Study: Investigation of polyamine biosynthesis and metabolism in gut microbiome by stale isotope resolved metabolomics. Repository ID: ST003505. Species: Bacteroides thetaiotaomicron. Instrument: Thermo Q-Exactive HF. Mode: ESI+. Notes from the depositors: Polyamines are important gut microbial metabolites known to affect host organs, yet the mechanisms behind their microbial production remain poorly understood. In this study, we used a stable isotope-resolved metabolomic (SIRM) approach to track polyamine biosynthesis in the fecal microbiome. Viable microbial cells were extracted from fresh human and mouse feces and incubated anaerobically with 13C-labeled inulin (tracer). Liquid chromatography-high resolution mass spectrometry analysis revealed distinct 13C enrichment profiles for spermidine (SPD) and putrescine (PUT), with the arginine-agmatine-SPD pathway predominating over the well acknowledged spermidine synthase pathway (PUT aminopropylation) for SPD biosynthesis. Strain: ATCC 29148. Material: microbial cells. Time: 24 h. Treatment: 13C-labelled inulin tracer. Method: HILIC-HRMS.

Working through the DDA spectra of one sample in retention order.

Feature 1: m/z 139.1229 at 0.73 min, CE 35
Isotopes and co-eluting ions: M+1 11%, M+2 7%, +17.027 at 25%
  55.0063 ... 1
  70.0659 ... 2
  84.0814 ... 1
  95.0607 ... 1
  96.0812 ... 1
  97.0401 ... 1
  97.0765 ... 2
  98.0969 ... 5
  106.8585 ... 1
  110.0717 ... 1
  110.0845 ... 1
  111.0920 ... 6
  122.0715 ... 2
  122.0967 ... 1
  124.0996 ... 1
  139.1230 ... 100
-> The ion is C8H15N2+.
Peak formulas, by exact mass: m/z 70.0659 C4H8N+ (loss of C4H7N) | m/z 84.0814 C5H10N+ (loss of C3H5N) | m/z 95.0607 C5H7N2+ (loss of C3H8) | m/z 96.0812 C6H10N+ (loss of C2H5N) | m/z 97.0765 C5H9N2+ (loss of C3H6) | m/z 98.0969 C6H12N+ (loss of C2H3N) | m/z 111.0920 C6H11N2+ (loss of C2H4) | m/z 122.0967 C8H12N+ (loss of NH3) | m/z 139.1230 C8H15N2+ (precursor)

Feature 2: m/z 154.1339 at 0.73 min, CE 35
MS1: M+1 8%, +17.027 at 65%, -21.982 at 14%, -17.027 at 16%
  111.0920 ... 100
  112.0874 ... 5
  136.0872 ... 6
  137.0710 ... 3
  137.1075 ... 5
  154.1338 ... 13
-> The ion is C8H16N3+.
Peak formulas, by exact mass: m/z 111.0920 C6H11N2+ (loss of C2H5N) | m/z 112.0874 C5H10N3+ (loss of C3H6) | m/z 137.1075 C8H13N2+ (loss of NH3) | m/z 154.1338 C8H16N3+ (precursor)

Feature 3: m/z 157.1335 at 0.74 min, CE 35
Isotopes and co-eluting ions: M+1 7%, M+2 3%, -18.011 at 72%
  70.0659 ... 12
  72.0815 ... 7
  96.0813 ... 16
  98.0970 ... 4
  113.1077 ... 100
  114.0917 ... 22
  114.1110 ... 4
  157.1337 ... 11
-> C8H17N2O+; most likely C8H16N2O as [M+H]+. No structure assigned.
Peak formulas, by exact mass: m/z 70.0659 C4H8N+ (loss of C4H9NO) | m/z 72.0815 C4H10N+ (loss of C4H7NO) | m/z 96.0813 C6H10N+ (loss of C2H7NO) | m/z 113.1077 C6H13N2+ (loss of C2H4O) | m/z 114.0917 C6H12NO+ (loss of C2H5N) | m/z 157.1337 C8H17N2O+ (precursor)

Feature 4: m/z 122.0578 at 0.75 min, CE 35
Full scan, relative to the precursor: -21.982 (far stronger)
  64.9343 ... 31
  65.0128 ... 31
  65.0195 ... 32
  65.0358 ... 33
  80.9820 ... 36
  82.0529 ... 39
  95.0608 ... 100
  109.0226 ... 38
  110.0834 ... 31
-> Unknown.

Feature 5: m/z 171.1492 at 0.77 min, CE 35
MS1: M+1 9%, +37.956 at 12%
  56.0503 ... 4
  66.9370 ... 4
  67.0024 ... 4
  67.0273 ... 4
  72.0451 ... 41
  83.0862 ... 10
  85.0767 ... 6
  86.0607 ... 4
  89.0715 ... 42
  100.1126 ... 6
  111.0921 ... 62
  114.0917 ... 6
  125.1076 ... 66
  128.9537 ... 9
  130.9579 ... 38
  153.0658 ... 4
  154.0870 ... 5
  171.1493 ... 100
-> The ion is C9H19N2O+.
Peak formulas, by exact mass: m/z 56.0503 C3H6N+ | m/z 72.0451 C3H6NO+ (loss of C6H13N) | m/z 83.0862 C6H11+ (loss of C3H8N2O) | m/z 85.0767 C4H9N2+ (loss of C5H10O) | m/z 86.0607 C4H8NO+ (loss of C5H11N) | m/z 89.0715 C3H9N2O+ (loss of C6H10) | m/z 100.1126 C6H14N+ (loss of C3H5NO) | m/z 111.0921 C6H11N2+ (loss of C3H8O) | m/z 114.0917 C6H12NO+ (loss of C3H7N) | m/z 125.1076 C7H13N2+ (loss of C2H6O) | m/z 171.1493 C9H19N2O+ (precursor)

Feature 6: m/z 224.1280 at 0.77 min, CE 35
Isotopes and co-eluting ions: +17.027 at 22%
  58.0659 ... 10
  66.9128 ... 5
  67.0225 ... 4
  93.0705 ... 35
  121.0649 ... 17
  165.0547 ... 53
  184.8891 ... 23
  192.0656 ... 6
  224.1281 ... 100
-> The ion is C12H18NO3+.
Peak formulas, by exact mass: m/z 58.0659 C3H8N+ | m/z 93.0705 C7H9+ | m/z 121.0649 C8H9O+ | m/z 165.0547 C9H9O3+ (loss of C3H9N) | m/z 224.1281 C12H18NO3+ (precursor)

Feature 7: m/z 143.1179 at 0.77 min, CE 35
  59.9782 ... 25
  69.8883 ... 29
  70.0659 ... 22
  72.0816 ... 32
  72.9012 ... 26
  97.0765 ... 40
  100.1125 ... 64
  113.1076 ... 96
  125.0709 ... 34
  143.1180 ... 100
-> The ion is C7H15N2O+.
Peak formulas, by exact mass: m/z 70.0659 C4H8N+ (loss of C3H7NO) | m/z 72.0816 C4H10N+ (loss of C3H5NO) | m/z 97.0765 C5H9N2+ (loss of C2H6O) | m/z 100.1125 C6H14N+ (loss of HNCO) | m/z 113.1076 C6H13N2+ (loss of CH2O) | m/z 143.1180 C7H15N2O+ (precursor)

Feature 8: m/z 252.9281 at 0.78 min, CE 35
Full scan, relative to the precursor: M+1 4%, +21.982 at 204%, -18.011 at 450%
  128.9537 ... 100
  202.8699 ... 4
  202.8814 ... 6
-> No annotation.

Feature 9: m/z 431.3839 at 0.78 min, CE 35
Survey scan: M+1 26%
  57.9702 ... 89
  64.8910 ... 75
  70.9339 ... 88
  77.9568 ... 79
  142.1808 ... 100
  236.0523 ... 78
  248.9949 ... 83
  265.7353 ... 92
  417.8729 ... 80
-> No annotation.

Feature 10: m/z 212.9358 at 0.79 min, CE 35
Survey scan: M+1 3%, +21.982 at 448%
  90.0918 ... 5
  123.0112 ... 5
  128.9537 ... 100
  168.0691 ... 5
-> Not annotated.

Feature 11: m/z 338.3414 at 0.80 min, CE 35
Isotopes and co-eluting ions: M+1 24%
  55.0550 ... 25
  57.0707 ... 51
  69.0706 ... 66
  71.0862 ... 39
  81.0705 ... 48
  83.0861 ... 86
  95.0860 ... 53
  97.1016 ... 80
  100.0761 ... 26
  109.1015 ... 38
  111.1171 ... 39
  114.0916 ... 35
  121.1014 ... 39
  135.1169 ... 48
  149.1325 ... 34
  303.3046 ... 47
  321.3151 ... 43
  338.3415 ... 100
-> The ion is C22H44NO+. Class: Fatty Acyls.
Peak formulas, by exact mass: m/z 55.0550 C4H7+ | m/z 57.0707 C4H9+ | m/z 69.0706 C5H9+ | m/z 71.0862 C5H11+ | m/z 81.0705 C6H9+ | m/z 83.0861 C6H11+ | m/z 95.0860 C7H11+ | m/z 97.1016 C7H13+ | m/z 100.0761 C5H10NO+ | m/z 109.1015 C8H13+ | m/z 111.1171 C8H15+ | m/z 114.0916 C6H12NO+ | m/z 121.1014 C9H13+ | m/z 135.1169 C10H15+ | m/z 149.1325 C11H17+ | m/z 303.3046 C22H39+ (loss of H2O + NH3) | m/z 321.3151 C22H41O+ (loss of NH3) | m/z 338.3415 C22H44NO+ (precursor)

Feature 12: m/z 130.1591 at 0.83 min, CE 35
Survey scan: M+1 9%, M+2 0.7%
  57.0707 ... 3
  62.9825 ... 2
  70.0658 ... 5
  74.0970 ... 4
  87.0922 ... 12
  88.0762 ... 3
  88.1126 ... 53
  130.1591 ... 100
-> The ion is C8H20N+. Class: Organonitrogen compounds.
Peak formulas, by exact mass: m/z 57.0707 C4H9+ (loss of C4H11N) | m/z 74.0970 C4H12N+ (loss of C4H8) | m/z 88.1126 C5H14N+ (loss of C3H6) | m/z 130.1591 C8H20N+ (precursor)
